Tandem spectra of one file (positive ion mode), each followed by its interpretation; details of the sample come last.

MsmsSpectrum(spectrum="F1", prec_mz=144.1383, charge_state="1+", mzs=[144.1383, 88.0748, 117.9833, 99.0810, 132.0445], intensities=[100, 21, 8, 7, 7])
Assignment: C8H18NO+; most likely C8H17NO as [M+H]+. No structure assigned. Eluted at 2.9 min.
Peaks: 88.0748 = C4H10NO+ (C4H8 lost) | 99.0810 = C6H11O+ (C2H7N lost) | 144.1383 = C8H18NO+ (precursor)

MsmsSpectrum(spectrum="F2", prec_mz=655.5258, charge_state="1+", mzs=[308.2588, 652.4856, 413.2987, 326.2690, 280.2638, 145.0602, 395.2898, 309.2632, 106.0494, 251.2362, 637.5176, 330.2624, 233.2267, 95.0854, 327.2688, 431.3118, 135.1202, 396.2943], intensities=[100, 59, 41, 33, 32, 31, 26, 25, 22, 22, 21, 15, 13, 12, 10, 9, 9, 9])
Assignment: C37H71N2O7+; most likely C37H70N2O7 as [M+H]+. No structure assigned. Likely class: Carboxylic acids and derivatives. Eluted at 8.0 min.
Possible structures for C37H70N2O7 [M+H]+ (probability): CC(C)CCCCCCCCCCCC(=O)OC(CCCCCCCCCCCC(C)C)CC(=O)NCC(=O)NC(CO)C(=O)O 0.45 | NAGlySer 15:0/17:0, CCCCCCCCCCCCCCC(=O)OC(CCCCCCCC)CCCCCCCC(=O)NCC(=O)NC(CO)C(=O)O 0.07 | none of these 0.48
Peaks: 95.0854 = C7H11+ | 106.0494 = C3H8NO3+ | 145.0602 = C5H9N2O3+ | 233.2267 = C17H29+ | 251.2362 = C17H31O+ | 280.2638 = C18H34NO+ | 308.2588 = C19H34NO2+ | 326.2690 = C19H36NO3+ | 327.2688 = C23H35O+ | 330.2624 = C18H36NO4+ | 395.2898 = C22H39N2O4+ | 413.2987 = C22H41N2O5+ | 431.3118 = C22H43N2O6+ | 637.5176 = C37H69N2O6+ (H2O lost)

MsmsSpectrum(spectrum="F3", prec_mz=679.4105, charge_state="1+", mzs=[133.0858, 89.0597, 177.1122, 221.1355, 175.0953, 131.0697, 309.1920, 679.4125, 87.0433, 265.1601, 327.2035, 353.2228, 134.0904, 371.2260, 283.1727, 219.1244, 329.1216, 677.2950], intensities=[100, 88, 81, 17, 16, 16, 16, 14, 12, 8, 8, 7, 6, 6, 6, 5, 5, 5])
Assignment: Composition C30H63O16+; not identified further. Likely class: Organooxygen compounds. Eluted at 2.4 min.
Peaks: 87.0433 = C4H7O2+ | 89.0597 = C4H9O2+ | 131.0697 = C6H11O3+ | 133.0858 = C6H13O3+ | 175.0953 = C8H15O4+ | 177.1122 = C8H17O4+ | 309.1920 = C14H29O7+ | 329.1216 = C15H21O8+ | 371.2260 = C16H35O9+ | 679.4125 = C30H63O16+ (precursor)

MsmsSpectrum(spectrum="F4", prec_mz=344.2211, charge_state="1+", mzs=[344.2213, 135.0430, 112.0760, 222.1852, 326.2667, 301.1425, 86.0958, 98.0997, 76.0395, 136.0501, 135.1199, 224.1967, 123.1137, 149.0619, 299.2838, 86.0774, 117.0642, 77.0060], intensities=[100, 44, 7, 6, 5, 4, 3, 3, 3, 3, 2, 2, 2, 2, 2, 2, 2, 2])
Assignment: C21H30NO3+; most likely C21H29NO3 as [M+H]+. No structure assigned. Eluted at 4.8 min.
Possible structures for C21H29NO3 [M+H]+ (probability): Piperolein B, O=C(CCCCCCC=Cc1ccc2c(c1)OCO2)N1CCCCC1 0.43 | O=C(CCCCCCCC=Cc1ccc2c(c1)OCO2)N1CCCC1 0.03 | none of these 0.54
Peaks: 76.0395 = C2H6NO2+ | 86.0958 = C5H12N+ | 112.0760 = C6H10NO+ | 135.0430 = C8H7O2+ | 222.1852 = C14H24NO+ (C7H6O2 lost) | 344.2213 = C21H30NO3+ (precursor)

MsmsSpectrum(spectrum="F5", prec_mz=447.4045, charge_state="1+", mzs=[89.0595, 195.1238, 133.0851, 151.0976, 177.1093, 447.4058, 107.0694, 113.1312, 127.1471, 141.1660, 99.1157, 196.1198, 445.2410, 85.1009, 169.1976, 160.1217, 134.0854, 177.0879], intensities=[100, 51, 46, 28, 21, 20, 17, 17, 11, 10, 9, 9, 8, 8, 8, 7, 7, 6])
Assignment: C26H55O5+; most likely C26H54O5 as [M+H]+. No structure assigned. Eluted at 7.2 min.
Possible structures for C26H54O5 [M+H]+ (probability): 2-[2-[2-(2-octadecoxyethoxy)ethoxy]ethoxy]ethanol, CCCCCCCCCCCCCCCCCCOCCOCCOCCOCCO 0.49 | none of these 0.51
Peaks: 85.1009 = C6H13+ | 99.1157 = C7H15+ | 107.0694 = C4H11O3+ | 127.1471 = C9H19+ | 447.4058 = C26H55O5+ (precursor)

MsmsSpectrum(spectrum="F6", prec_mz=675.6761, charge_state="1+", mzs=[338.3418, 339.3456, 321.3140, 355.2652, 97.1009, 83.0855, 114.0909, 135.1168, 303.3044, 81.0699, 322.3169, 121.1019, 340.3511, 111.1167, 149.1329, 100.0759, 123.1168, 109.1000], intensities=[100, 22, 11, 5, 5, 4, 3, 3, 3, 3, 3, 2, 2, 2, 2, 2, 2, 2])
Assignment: Composition C44H87N2O2+; not identified further. Likely class: Fatty Acyls. Eluted at 7.5 min.
Peaks: 83.0855 = C6H11+ | 97.1009 = C7H13+ | 321.3140 = C22H41O+ | 338.3418 = C22H44NO+

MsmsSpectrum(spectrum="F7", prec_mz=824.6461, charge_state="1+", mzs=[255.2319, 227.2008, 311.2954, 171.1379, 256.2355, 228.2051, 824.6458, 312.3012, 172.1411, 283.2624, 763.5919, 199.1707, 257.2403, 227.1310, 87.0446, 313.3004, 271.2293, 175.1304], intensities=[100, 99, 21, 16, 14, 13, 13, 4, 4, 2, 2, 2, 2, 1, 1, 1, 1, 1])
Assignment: C44H90NO12+; most likely C44H86O12 as [M+NH4]+. No structure assigned. Eluted at 8.0 min.
Possible structures for C44H86O12 [M+NH4]+ (probability): CCCCCCCCCCCCCC(=O)OCCOCCOCCOCCOCCOCCOCCOCCOCCOC(=O)CCCCCCCCCCC (in silico) 0.21 | none of these 0.79
Peaks: 171.1379 = C10H19O2+ | 227.2008 = C14H27O2+ | 255.2319 = C16H31O2+ | 311.2954 = C20H39O2+ | 824.6458 = C44H90NO12+ (precursor)

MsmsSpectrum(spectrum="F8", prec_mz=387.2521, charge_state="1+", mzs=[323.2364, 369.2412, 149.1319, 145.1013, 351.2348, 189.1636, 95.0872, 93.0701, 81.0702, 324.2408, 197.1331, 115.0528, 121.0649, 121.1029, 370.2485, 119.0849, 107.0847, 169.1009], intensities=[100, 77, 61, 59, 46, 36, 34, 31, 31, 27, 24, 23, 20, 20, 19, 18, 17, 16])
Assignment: Composition C24H35O4+; not identified further. Likely class: Steroids and steroid derivatives. Eluted at 3.5 min.
Peaks: 81.0702 = C6H9+ | 93.0701 = C7H9+ | 107.0847 = C8H11+ | 119.0849 = C9H11+ | 121.0649 = C8H9O+ | 145.1013 = C11H13+ | 149.1319 = C11H17+ | 169.1009 = C13H13+ | 189.1636 = C14H21+ (C10H14O4 lost) | 197.1331 = C15H17+ (C9H18O4 lost) | 323.2364 = C23H31O+ (CH2O2 + H2O lost) | 369.2412 = C24H33O3+ (H2O lost) | 370.2485 = C24H34O3+•

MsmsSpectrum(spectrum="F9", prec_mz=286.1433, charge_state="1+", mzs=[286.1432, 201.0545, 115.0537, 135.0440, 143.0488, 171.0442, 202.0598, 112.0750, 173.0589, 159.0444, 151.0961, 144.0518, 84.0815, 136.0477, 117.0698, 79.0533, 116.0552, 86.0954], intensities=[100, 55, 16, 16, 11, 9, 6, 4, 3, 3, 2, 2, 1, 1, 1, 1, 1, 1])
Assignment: C17H19NO3, seen as [M+H]+. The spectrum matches Piperine, c1cc2c(cc1C=CC=CC(=O)N1CCCCC1)OCO2 (MSI level 2). Eluted at 3.7 min.
Peaks: 84.0815 = C5H10N+ tetrahydropyridinium (piperidine type) | 86.0954 = C5H12N+ from *N1CCCCC1 | 112.0750 = C6H10NO+ from *C(=O)N1CCCCC1 | 115.0537 = C9H7+ (C8H13NO3 lost) | 117.0698 = C9H9+ (C8H11NO3 lost) | 135.0440 = C8H7O2+ (C9H13NO lost) | 143.0488 = C10H7O+ (C7H13NO2 lost) | 159.0444 = C10H7O2+ (C7H13NO lost) | 171.0442 = C11H7O2+ (C6H13NO lost) | 173.0589 = C11H9O2+ from *C=CC=Cc1ccc2c(c1)OCO2 | 201.0545 = C12H9O3+ from *C(=O)C=CC=Cc1ccc2c(c1)OCO2 | 286.1432 = C17H20NO3+ (precursor)

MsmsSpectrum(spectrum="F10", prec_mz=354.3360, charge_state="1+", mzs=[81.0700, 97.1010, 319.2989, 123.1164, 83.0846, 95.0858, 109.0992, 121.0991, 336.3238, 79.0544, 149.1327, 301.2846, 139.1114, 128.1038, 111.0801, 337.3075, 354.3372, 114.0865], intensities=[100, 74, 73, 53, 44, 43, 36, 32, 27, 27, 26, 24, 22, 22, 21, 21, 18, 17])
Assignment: Composition C22H44NO2+; not identified further. Eluted at 6.0 min.
Peaks: 79.0544 = C6H7+ | 81.0700 = C6H9+ | 83.0846 = C6H11+ | 95.0858 = C7H11+ | 97.1010 = C7H13+ | 111.0801 = C7H11O+ | 123.1164 = C9H15+ | 139.1114 = C9H15O+ | 149.1327 = C11H17+ | 319.2989 = C22H39O+ (H2O + NH3 lost) | 336.3238 = C22H42NO+ (H2O lost) | 337.3075 = C22H41O2+ (NH3 lost) | 354.3372 = C22H44NO2+ (precursor)

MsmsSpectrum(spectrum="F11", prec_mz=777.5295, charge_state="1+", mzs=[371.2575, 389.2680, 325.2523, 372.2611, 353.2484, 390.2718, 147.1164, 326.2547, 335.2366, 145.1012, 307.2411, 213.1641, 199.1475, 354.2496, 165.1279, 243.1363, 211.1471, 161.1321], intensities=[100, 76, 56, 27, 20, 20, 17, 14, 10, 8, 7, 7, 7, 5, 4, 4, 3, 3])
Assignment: Composition C48H73O8+; not identified further. Likely class: Steroids and steroid derivatives. Eluted at 3.7 min.
Peaks: 145.1012 = C11H13+ | 147.1164 = C11H15+ | 165.1279 = C11H17O+ | 199.1475 = C15H19+ | 213.1641 = C16H21+ | 307.2411 = C23H31+ | 325.2523 = C23H33O+ | 335.2366 = C24H31O+ | 353.2484 = C24H33O2+ | 371.2575 = C24H35O3+ | 389.2680 = C24H37O4+

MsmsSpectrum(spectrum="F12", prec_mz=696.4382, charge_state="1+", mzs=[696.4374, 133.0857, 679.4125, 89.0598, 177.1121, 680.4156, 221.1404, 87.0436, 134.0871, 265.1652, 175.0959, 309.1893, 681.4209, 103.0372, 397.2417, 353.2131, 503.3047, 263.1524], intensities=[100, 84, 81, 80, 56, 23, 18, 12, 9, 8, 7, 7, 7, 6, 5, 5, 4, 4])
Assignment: Composition C30H66NO16+; not identified further. Eluted at 2.4 min.
Peaks: 87.0436 = C4H7O2+ | 89.0598 = C4H9O2+ | 133.0857 = C6H13O3+ | 175.0959 = C8H15O4+ | 177.1121 = C8H17O4+ | 221.1404 = C13H19NO2+• | 265.1652 = C12H25O6+ | 309.1893 = C14H29O7+ | 503.3047 = C22H47O12+ (C8H19NO4 lost) | 679.4125 = C30H63O16+ (NH3 lost) | 696.4374 = C30H66NO16+ (precursor)

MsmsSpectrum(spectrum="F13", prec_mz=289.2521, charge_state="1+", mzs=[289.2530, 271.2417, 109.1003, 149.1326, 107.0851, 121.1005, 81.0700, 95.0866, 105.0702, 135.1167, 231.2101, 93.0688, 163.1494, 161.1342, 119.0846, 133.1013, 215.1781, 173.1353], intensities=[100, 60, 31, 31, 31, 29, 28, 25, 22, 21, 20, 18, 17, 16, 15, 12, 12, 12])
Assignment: Composition C20H33O+; not identified further. Likely class: Prenol lipids. Eluted at 4.5 min.
Peaks: 81.0700 = C6H9+ | 93.0688 = C7H9+ (C13H24O lost) | 105.0702 = C8H9+ (C12H24O lost) | 107.0851 = C8H11+ (C12H22O lost) | 109.1003 = C8H13+ (C12H20O lost) | 119.0846 = C9H11+ (C11H22O lost) | 121.1005 = C9H13+ (C11H20O lost) | 133.1013 = C10H13+ (C10H20O lost) | 135.1167 = C10H15+ (C10H18O lost) | 149.1326 = C11H17+ (C9H16O lost) | 215.1781 = C16H23+ (C4H10O lost) | 231.2101 = C17H27+ (C3H6O lost) | 271.2417 = C20H31+ (H2O lost) | 289.2530 = C20H33O+ (precursor)

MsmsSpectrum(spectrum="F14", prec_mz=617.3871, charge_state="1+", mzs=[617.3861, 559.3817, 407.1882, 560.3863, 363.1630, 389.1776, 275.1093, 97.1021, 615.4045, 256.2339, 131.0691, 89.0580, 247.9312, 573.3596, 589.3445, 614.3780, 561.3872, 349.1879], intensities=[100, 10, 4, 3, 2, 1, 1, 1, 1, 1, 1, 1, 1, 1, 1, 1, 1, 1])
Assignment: C30H58NaO11+; most likely C30H58O11 as [M+Na]+. No structure assigned. Eluted at 5.1 min.
Possible structures for C30H58O11 [M+Na]+ (probability): CCCCCCCCCCCCCC(=O)OCCOCCOCCOCCOCCOCCOCCOCC(=O)O (in silico) 0.22 | none of these 0.78
Peaks: 131.0691 = C6H11O3+ | 275.1093 = C10H20NaO7+ | 389.1776 = C16H30NaO9+ | 617.3861 = C30H58NaO11+ (precursor)

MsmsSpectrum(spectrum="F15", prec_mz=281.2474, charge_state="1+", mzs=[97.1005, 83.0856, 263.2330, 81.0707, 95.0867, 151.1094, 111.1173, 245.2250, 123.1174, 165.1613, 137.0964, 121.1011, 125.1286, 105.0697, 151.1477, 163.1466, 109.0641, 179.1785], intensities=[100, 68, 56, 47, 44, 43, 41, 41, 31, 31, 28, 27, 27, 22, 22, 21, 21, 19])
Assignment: Composition C18H33O2+; not identified further. Likely class: Fatty Acyls. Eluted at 4.7 min.
Peaks: 83.0856 = C6H11+ (C12H22O2 lost) | 97.1005 = C7H13+ (C11H20O2 lost) | 105.0697 = C8H9+ (C10H24O2 lost) | 109.0641 = C7H9O+ (C11H24O lost) | 111.1173 = C8H15+ (C10H18O2 lost) | 121.1011 = C9H13+ (C9H20O2 lost) | 123.1174 = C9H15+ (C9H18O2 lost) | 137.0964 = C9H13O+ (C9H20O lost) | 151.1477 = C11H19+ (C7H14O2 lost) | 179.1785 = C13H23+ (C5H10O2 lost) | 245.2250 = C18H29+ (2 H2O lost)

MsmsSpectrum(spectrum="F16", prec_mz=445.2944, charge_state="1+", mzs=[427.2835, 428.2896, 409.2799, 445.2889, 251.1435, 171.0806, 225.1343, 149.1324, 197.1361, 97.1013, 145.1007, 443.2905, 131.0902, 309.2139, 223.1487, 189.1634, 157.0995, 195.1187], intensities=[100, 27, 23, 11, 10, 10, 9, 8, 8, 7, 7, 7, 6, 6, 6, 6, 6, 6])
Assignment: Composition C27H41O5+; not identified further. Eluted at 3.6 min.
Peaks: 97.1013 = C7H13+ | 145.1007 = C11H13+ | 149.1324 = C11H17+ | 171.0806 = C12H11O+ | 189.1634 = C14H21+ | 223.1487 = C17H19+ | 427.2835 = C27H39O4+ (H2O lost) | 445.2889 = C27H41O5+ (precursor)

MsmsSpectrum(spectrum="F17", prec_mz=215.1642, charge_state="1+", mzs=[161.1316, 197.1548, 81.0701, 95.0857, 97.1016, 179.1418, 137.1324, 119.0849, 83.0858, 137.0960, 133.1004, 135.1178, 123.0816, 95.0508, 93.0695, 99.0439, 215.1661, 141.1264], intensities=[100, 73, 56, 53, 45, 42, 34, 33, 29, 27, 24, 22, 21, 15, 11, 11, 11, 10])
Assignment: C12H23O3+; most likely C12H22O3 as [M+H]+. No structure assigned. Eluted at 3.8 min.
Peaks: 81.0701 = C6H9+ (C6H14O3 lost) | 83.0858 = C6H11+ (C6H12O3 lost) | 93.0695 = C7H9+ (C5H14O3 lost) | 95.0857 = C7H11+ (C5H12O3 lost) | 97.1016 = C7H13+ (C5H10O3 lost) | 99.0439 = C5H7O2+ (C7H16O lost) | 119.0849 = C9H11+ (C3H12O3 lost) | 133.1004 = C10H13+ (C2H10O3 lost) | 137.0960 = C9H13O+ (C3H10O2 lost) | 137.1324 = C10H17+ (C2H6O3 lost) | 141.1264 = C9H17O+ (C3H6O2 lost) | 161.1316 = C12H17+ (3 H2O lost) | 179.1418 = C12H19O+ (2 H2O lost) | 215.1661 = C12H23O3+ (precursor)

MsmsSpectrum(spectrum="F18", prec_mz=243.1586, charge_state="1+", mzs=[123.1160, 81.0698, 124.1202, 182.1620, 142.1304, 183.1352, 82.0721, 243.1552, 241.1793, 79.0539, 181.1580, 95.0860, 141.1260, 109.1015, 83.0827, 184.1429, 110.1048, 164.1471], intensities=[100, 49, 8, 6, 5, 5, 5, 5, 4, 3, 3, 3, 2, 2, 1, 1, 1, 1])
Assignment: C13H23O4+; most likely C13H22O4 as [M+H]+. No structure assigned. Eluted at 3.4 min.
Peaks: 81.0698 = C6H9+ (C7H14O4 lost) | 123.1160 = C9H15+ (C4H8O4 lost)

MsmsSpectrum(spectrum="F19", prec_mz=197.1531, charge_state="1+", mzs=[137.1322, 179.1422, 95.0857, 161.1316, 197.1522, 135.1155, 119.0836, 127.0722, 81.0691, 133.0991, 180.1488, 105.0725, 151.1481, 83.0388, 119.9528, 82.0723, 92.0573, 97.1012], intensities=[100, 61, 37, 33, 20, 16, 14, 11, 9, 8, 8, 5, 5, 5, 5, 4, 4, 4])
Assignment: Composition C12H21O2+; not identified further. Eluted at 3.2 min.
Peaks: 81.0691 = C6H9+ (C6H12O2 lost) | 95.0857 = C7H11+ (C5H10O2 lost) | 97.1012 = C7H13+ (C5H8O2 lost) | 137.1322 = C10H17+ (C2H4O2 lost) | 151.1481 = C11H19+ (CH2O2 lost) | 161.1316 = C12H17+ (2 H2O lost) | 179.1422 = C12H19O+ (H2O lost) | 197.1522 = C12H21O2+ (precursor)

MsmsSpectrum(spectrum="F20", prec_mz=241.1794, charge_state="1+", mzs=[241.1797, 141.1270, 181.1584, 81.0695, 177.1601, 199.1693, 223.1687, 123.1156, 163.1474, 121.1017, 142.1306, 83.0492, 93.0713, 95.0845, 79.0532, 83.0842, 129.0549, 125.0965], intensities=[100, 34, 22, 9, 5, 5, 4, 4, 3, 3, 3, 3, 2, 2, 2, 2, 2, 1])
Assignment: Composition C14H25O3+; not identified further. Eluted at 3.5 min.
Peaks: 79.0532 = C6H7+ (C8H18O3 lost) | 81.0695 = C6H9+ (C8H16O3 lost) | 83.0492 = C5H7O+ (C9H18O2 lost) | 95.0845 = C7H11+ (C7H14O3 lost) | 121.1017 = C9H13+ (C5H12O3 lost) | 125.0965 = C8H13O+ (C6H12O2 lost) | 129.0549 = C6H9O3+ (C8H16 lost) | 141.1270 = C9H17O+ (C5H8O2 lost) | 163.1474 = C12H19+ (C2H6O3 lost) | 181.1584 = C12H21O+ (C2H4O2 lost) | 199.1693 = C12H23O2+ (C2H2O lost) | 223.1687 = C14H23O2+ (H2O lost) | 241.1797 = C14H25O3+ (precursor)

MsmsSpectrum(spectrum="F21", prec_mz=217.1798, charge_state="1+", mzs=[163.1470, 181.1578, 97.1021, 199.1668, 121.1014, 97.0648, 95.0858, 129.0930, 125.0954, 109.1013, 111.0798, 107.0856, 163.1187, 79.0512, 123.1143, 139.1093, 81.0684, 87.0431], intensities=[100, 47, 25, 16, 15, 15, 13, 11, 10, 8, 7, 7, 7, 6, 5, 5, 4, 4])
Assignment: C12H25O3+; most likely C12H24O3 as [M+H]+. No structure assigned. Eluted at 3.5 min.
Peaks: 87.0431 = C4H7O2+ (C8H18O lost) | 95.0858 = C7H11+ (C5H14O3 lost) | 97.0648 = C6H9O+ (C6H16O2 lost) | 107.0856 = C8H11+ (C4H14O3 lost) | 109.1013 = C8H13+ (C4H12O3 lost) | 111.0798 = C7H11O+ (C5H14O2 lost) | 121.1014 = C9H13+ (C3H12O3 lost) | 163.1470 = C12H19+ (3 H2O lost) | 181.1578 = C12H21O+ (2 H2O lost)

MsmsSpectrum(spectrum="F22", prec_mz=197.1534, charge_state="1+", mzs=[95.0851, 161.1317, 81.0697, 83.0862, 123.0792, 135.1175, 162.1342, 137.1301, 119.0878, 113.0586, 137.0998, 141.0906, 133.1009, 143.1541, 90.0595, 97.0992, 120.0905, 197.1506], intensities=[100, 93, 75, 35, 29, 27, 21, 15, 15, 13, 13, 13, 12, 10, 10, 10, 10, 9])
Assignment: Composition C12H21O2+; not identified further. May be an in-source fragment of F17. Eluted at 3.8 min.
Peaks: 81.0697 = C6H9+ (C6H12O2 lost) | 83.0862 = C6H11+ (C6H10O2 lost) | 95.0851 = C7H11+ (C5H10O2 lost) | 113.0586 = C6H9O2+ (C6H12 lost) | 123.0792 = C8H11O+ (C4H10O lost) | 133.1009 = C10H13+ (C2H8O2 lost) | 135.1175 = C10H15+ (C2H6O2 lost) | 141.0906 = C8H13O2+ (C4H8 lost) | 161.1317 = C12H17+ (2 H2O lost)

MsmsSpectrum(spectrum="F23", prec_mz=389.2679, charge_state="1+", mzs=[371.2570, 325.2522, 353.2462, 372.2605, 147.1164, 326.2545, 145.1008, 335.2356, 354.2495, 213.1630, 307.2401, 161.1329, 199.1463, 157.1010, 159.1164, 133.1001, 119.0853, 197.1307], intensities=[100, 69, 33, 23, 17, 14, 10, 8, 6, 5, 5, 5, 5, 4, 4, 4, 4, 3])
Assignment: Composition C24H37O4+; not identified further. Likely class: Steroids and steroid derivatives. Eluted at 3.7 min.
Peaks: 133.1001 = C10H13+ | 145.1008 = C11H13+ | 147.1164 = C11H15+ | 157.1010 = C12H13+ | 159.1164 = C12H15+ | 161.1329 = C12H17+ | 213.1630 = C16H21+ (C8H16O4 lost) | 307.2401 = C23H31+ (CH6O4 lost) | 325.2522 = C23H33O+ (CH2O2 + H2O lost) | 335.2356 = C24H31O+ (3 H2O lost) | 353.2462 = C24H33O2+ (2 H2O lost) | 371.2570 = C24H35O3+ (H2O lost)

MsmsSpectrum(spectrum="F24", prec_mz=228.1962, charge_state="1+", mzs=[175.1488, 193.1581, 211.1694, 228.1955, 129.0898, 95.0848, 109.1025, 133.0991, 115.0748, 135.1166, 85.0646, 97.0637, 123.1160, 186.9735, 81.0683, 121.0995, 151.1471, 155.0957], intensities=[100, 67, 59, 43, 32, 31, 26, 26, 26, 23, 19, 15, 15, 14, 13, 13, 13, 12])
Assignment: Formula only (level 4): ion C13H26NO2+; adduct uncertain. Eluted at 3.2 min.
Peaks: 85.0646 = C5H9O+ (C8H17NO lost) | 95.0848 = C7H11+ (C6H15NO2 lost) | 97.0637 = C6H9O+ (C7H17NO lost) | 115.0748 = C6H11O2+ (C7H15N lost) | 123.1160 = C9H15+ (C4H11NO2 lost) | 129.0898 = C7H13O2+ (C6H13N lost) | 135.1166 = C10H15+ (C3H11NO2 lost) | 151.1471 = C11H19+ (C2H7NO2 lost) | 175.1488 = C13H19+ (2 H2O + NH3 lost) | 193.1581 = C13H21O+ (H2O + NH3 lost) | 211.1694 = C13H23O2+ (NH3 lost) | 228.1955 = C13H26NO2+ (precursor)

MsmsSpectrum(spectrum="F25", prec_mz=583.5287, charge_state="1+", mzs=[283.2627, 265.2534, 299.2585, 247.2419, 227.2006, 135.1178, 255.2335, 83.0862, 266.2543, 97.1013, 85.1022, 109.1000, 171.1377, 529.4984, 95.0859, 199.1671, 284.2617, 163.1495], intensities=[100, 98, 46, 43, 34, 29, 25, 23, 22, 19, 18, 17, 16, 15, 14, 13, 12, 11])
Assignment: C36H71O5+; most likely C36H70O5 as [M+H]+. No structure assigned. Likely class: Fatty Acyls. Eluted at 8.5 min.
Possible structures for C36H70O5 [M+H]+ (probability): 12-(12-hydroxyoctadecanoyloxy)octadecanoic acid, CCCCCCC(O)CCCCCCCCCCC(=O)OC(CCCCCC)CCCCCCCCCCC(=O)O 0.13 | 12-(7-hydroxyoctadecanoyloxy)octadecanoic acid, CCCCCCCCCCCC(O)CCCCCC(=O)OC(CCCCCC)CCCCCCCCCCC(=O)O 0.06 | none of these 0.81
Peaks: 83.0862 = C6H11+ | 95.0859 = C7H11+ | 97.1013 = C7H13+ | 171.1377 = C10H19O2+ | 227.2006 = C14H27O2+ | 247.2419 = C18H31+ | 265.2534 = C18H33O+ | 283.2627 = C18H35O2+ | 299.2585 = C18H35O3+ | 529.4984 = C36H65O2+ (3 H2O lost)

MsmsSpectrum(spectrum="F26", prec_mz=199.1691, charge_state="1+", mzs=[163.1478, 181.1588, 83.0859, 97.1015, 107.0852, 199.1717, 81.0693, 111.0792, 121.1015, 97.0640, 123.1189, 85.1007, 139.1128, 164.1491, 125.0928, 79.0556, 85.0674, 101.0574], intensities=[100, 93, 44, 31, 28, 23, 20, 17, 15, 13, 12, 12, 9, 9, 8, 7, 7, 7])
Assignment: Composition C12H23O2+; not identified further. Likely class: Lactones. Co-elutes with F21, which gives this ion as a fragment: possibly formed in the source. Eluted at 3.5 min.
Peaks: 81.0693 = C6H9+ (C6H14O2 lost) | 83.0859 = C6H11+ (C6H12O2 lost) | 85.1007 = C6H13+ (C6H10O2 lost) | 97.0640 = C6H9O+ (C6H14O lost) | 97.1015 = C7H13+ (C5H10O2 lost) | 107.0852 = C8H11+ (C4H12O2 lost) | 121.1015 = C9H13+ (C3H10O2 lost) | 163.1478 = C12H19+ (2 H2O lost) | 181.1588 = C12H21O+ (H2O lost)

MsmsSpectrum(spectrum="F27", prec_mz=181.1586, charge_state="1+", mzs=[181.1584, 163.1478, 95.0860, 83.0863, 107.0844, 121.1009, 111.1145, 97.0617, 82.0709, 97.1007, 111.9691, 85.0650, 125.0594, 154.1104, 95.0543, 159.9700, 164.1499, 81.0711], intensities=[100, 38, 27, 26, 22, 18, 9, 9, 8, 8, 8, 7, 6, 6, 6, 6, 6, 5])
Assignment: Composition C12H21O+; not identified further. Eluted at 3.5 min.
Peaks: 83.0863 = C6H11+ (C6H10O lost) | 85.0650 = C5H9O+ (C7H12 lost) | 95.0860 = C7H11+ (C5H10O lost) | 97.1007 = C7H13+ (C5H8O lost) | 107.0844 = C8H11+ (C4H10O lost) | 121.1009 = C9H13+ (C3H8O lost) | 163.1478 = C12H19+ (H2O lost) | 181.1584 = C12H21O+ (precursor)

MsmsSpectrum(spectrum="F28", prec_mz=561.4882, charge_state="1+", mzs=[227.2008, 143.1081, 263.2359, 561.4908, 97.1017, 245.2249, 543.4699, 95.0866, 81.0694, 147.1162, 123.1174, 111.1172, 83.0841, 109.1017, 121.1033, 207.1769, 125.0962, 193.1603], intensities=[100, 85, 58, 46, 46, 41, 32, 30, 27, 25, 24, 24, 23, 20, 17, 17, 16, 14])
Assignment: Composition C36H65O4+; not identified further. Eluted at 6.2 min.
Peaks: 81.0694 = C6H9+ | 97.1017 = C7H13+ | 109.1017 = C8H13+ | 111.1172 = C8H15+ | 123.1174 = C9H15+ | 125.0962 = C8H13O+ | 147.1162 = C11H15+ | 227.2008 = C14H27O2+ | 245.2249 = C18H29+ | 263.2359 = C18H31O+ | 561.4908 = C36H65O4+ (precursor)

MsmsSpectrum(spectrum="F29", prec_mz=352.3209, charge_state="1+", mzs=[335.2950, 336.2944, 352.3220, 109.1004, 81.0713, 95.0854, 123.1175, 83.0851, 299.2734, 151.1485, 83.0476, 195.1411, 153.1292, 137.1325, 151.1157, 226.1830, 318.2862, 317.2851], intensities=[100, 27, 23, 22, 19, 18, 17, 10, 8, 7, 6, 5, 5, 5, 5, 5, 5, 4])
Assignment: Composition C22H42NO2+; not identified further. Eluted at 5.6 min.
Peaks: 83.0851 = C6H11+ | 95.0854 = C7H11+ | 109.1004 = C8H13+ | 123.1175 = C9H15+ | 137.1325 = C10H17+ | 151.1485 = C11H19+ | 299.2734 = C22H35+ (2 H2O + NH3 lost) | 317.2851 = C22H37O+ (H2O + NH3 lost) | 335.2950 = C22H39O2+ (NH3 lost) | 352.3220 = C22H42NO2+ (precursor)

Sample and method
Organism: Homo sapiens
Acquired on: maXis
Study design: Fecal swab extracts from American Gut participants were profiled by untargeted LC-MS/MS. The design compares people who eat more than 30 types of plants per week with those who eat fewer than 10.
Run details: extract: 90% ethanol-water; material: feces (swab extract)
Title: AMG Veg 500 09222016
